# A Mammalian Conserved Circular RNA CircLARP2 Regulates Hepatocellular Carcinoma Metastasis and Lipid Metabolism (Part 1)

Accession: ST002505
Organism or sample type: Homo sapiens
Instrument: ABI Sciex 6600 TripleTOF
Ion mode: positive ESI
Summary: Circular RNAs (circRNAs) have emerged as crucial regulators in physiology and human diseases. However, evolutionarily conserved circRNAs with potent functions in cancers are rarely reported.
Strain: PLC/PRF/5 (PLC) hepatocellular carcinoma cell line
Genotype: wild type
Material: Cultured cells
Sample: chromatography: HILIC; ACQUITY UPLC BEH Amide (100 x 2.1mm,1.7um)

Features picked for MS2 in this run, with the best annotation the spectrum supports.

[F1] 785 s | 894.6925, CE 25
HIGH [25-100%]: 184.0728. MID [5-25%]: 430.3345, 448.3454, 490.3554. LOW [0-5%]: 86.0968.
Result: PC 44:4, C52H96NO8P, [M+H]+; phosphatidylcholine by its class-specific fragments.

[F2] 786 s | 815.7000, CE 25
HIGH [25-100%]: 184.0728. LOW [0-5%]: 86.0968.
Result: [M+H]+ of SM 42:1;O2, C47H95N2O6P.

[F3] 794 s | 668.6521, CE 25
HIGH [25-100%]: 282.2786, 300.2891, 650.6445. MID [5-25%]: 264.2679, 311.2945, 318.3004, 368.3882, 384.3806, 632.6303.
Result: Ion C42H86NO4+, likely [M+H]+ of C42H85NO4; structure open. Class: Sphingolipids.

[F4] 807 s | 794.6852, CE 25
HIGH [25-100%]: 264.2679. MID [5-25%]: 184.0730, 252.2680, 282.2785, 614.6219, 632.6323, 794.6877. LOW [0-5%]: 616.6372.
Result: Ion C48H92NO7+, likely [M+H-H2O]+ of C48H93NO8; structure open. Class: Sphingolipids.

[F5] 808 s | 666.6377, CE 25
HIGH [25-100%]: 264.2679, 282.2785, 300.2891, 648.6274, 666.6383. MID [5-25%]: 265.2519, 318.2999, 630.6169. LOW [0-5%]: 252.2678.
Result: Assigned ions: 648.6274 C42H82NO3+, 300.2891 C18H38NO2+, 282.2785 C18H36NO+. Ion C42H84NO4+, likely [M+H]+ of C42H83NO4; structure open. Class: Sphingolipids.

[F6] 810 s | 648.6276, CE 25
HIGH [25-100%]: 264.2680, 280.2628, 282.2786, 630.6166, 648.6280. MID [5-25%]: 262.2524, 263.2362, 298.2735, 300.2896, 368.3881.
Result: Cer 42:2;O2, C42H81NO3, [M+H]+; ceramide by its class-specific fragments. Only the total of carbons and double bonds is known. Possibly an in-source product of F5.

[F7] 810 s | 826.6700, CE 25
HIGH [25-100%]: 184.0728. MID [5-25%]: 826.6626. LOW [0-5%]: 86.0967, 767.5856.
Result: [M+H]+ of PC O-40:3, C48H92NO7P (rule-based lipid annotation).

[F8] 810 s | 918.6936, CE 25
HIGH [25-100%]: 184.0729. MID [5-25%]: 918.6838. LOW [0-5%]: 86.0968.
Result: Assigned ions: 184.0729 C5H15NO4P+, 86.0968 C5H12N+. Ion C54H97NO8P+, likely [M+H]+ of C54H96NO8P; structure open. Class: Glycerophospholipids.

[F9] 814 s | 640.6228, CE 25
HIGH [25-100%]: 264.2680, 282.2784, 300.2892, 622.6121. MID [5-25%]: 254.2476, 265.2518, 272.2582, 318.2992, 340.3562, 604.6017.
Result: Assigned ions: 622.6121 C40H80NO3+, 300.2892 C18H38NO2+, 282.2784 C18H36NO+, 264.2680 C18H34N+. Ion C40H82NO4+, likely [M+H]+ of C40H81NO4; structure open. Class: Sphingolipids.

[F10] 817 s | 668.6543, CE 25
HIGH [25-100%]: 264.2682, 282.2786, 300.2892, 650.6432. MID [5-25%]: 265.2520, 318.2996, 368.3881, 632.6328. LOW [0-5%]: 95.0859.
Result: Ion C42H86NO4+, likely [M+H]+ of C42H85NO4; structure open. Class: Sphingolipids.

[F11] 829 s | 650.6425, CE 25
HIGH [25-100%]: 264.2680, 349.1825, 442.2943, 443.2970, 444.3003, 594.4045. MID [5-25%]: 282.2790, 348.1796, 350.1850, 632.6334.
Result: Level 3: Cer 18:1;O2/24:0 | C42H83NO3 | [M+H]+.

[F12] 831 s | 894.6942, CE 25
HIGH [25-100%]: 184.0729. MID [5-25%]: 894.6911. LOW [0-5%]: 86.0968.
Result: phosphatidylcholine; PC 44:4; C52H96NO8P; [M+H]+. Sum composition; the individual chains are not resolved.

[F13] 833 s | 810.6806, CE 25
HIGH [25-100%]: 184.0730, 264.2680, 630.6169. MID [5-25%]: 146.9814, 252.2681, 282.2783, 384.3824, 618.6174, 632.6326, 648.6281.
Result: Fragment formulas: 648.6281 C42H82NO3+, 632.6326 C42H82NO2+, 630.6169 C42H80NO2+, 618.6174 C41H80NO2+, 264.2680 C18H34N+, 252.2681 C17H34N+. HexCer 18:1;O2/24:1, C48H91NO8, [M+H]+; hexosylceramide by its class-specific fragments.

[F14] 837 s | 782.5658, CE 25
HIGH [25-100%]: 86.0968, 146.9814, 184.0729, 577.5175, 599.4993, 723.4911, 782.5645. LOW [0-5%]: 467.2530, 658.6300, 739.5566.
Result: [M+Na]+ of PC 34:1, C42H82NO8P.

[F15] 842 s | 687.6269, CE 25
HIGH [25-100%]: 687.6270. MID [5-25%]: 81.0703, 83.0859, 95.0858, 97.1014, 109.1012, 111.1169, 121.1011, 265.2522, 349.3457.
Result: Ion C45H83O4+, likely [M+H-H2O]+ of C45H84O5; structure open.

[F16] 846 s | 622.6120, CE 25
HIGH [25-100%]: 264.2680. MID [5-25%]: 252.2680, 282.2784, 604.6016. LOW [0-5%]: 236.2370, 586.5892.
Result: Main product ions: 604.6016 C40H78NO2+, 282.2784 C18H36NO+, 264.2680 C18H34N+. Lipid: Cer 18:1;O2/22:0 (C40H79NO3, [M+H]+).

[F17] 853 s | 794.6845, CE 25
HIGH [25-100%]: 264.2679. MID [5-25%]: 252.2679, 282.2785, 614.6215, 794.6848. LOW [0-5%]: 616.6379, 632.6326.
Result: Ion C48H92NO7+, likely [M+H-H2O]+ of C48H93NO8; structure open. Class: Sphingolipids.

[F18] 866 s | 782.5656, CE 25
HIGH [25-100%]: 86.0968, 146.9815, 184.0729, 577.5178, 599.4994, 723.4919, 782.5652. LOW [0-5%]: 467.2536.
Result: [M+Na]+ of PC 34:1, C42H82NO8P.

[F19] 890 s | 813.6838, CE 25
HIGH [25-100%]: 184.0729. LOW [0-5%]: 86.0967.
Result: Level 3: SM 42:2;O2 | C47H93N2O6P | [M+H]+. Only the total of carbons and double bonds is known.

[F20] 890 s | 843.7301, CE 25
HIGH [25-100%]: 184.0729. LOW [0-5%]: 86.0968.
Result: Composition C49H100N2O6P+; not identified further.

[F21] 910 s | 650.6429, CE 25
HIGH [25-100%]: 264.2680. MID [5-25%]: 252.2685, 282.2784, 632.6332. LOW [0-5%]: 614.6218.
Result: Assigned ions: 282.2784 C18H36NO+, 264.2680 C18H34N+. Head-group and chain ions give ceramide: Cer 18:1;O2/24:0, C42H83NO3, [M+H]+.

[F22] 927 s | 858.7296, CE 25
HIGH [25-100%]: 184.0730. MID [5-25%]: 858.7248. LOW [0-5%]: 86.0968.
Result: [M+H]+ of PC O-42:1, C50H100NO7P.

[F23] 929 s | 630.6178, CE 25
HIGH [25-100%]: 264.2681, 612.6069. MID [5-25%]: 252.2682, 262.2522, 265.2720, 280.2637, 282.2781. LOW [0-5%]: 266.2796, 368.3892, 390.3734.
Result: Level 3: Cer 18:1;O2/24:1 | C42H81NO3 | [M+H-H2O]+.

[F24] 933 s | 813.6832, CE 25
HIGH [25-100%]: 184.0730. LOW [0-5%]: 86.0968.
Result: SM 42:2;O2, C47H93N2O6P, [M+H]+; sphingomyelin by its class-specific fragments. Sum composition; the individual chains are not resolved.

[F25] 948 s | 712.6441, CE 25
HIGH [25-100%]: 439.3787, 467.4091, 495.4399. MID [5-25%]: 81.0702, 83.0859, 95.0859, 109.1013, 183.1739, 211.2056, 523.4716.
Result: triacylglycerol; TG 40:0; C43H82O6; [M+NH4]+. Sum composition; the individual chains are not resolved.

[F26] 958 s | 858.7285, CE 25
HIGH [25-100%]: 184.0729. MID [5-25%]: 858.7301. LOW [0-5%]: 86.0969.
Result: [M+H]+ of PC O-42:1, C50H100NO7P.

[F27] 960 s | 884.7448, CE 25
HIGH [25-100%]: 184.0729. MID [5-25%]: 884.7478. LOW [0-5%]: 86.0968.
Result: Ion C52H103NO7P+, likely [M+H]+ of C52H102NO7P; structure open. Class: Glycerophospholipids.

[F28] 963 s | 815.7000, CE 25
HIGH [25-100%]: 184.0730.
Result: [M+H]+ of SM 42:1;O2, C47H95N2O6P.

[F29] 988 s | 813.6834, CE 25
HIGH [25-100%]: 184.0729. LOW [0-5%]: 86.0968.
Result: Ion C47H94N2O6P+, likely [M+H]+ of C47H93N2O6P; structure open. Class: Sphingolipids.

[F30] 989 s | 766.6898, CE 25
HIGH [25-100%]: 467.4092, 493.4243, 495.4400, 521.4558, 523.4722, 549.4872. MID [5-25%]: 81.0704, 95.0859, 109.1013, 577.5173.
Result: Level 3: TG 44:1 | C47H88O6 | [M+NH4]+.

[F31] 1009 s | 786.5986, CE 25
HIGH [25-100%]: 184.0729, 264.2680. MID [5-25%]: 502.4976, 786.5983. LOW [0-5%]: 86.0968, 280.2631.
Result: Main product ions: 502.4976 C34H64NO+, 264.2680 C18H34N+, 184.0729 C5H15NO4P+. Lipid: PC 36:2 (C44H84NO8P, [M+H]+).

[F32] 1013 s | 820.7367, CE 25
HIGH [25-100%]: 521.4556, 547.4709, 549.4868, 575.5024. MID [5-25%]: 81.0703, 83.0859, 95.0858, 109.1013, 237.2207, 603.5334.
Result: [M+NH4]+ of TG 48:2, C51H94O6 (rule-based lipid annotation).

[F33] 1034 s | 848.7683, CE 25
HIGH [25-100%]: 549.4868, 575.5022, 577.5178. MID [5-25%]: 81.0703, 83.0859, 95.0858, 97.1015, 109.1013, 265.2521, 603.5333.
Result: Lipid: TG 50:2 (C53H98O6, [M+NH4]+). Only the total of carbons and double bonds is known.

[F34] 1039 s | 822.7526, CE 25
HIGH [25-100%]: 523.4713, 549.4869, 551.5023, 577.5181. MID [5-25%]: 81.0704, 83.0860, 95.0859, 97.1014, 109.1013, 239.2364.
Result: Main product ions: 577.5181 C37H69O4+, 549.4869 C35H65O4+, 523.4713 C33H63O4+. Level 3: TG 48:1 | C51H96O6 | [M+NH4]+.

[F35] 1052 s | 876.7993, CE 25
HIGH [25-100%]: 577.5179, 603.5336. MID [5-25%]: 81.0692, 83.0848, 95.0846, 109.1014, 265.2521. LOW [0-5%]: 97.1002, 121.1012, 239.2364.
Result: triacylglycerol; TG 52:2; C55H102O6; [M+NH4]+.

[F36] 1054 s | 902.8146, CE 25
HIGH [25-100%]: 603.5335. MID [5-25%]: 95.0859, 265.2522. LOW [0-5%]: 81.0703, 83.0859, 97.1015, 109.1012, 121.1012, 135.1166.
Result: Fragment formulas: 603.5335 C39H71O4+, 265.2522 C18H33O+, 109.1012 C8H13+, 95.0859 C7H11+, 83.0859 C6H11+, 81.0703 C6H9+. Level 3: TG 54:3 | C57H104O6 | [M+NH4]+.

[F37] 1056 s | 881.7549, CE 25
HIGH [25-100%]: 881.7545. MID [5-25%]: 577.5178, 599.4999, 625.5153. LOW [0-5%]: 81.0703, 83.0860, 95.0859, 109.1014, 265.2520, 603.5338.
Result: Peaks explained: 625.5153 C39H70NaO4+, 599.4999 C37H68NaO4+, 265.2520 C18H33O+, 95.0859 C7H11+. Ion C55H102NaO6+, likely [M+Na]+ of C55H102O6; structure open.

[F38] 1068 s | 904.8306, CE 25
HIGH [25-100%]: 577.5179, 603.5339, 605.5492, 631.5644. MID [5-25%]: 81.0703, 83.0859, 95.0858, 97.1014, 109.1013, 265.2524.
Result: Lipid: TG 54:2 (C57H106O6, [M+NH4]+).
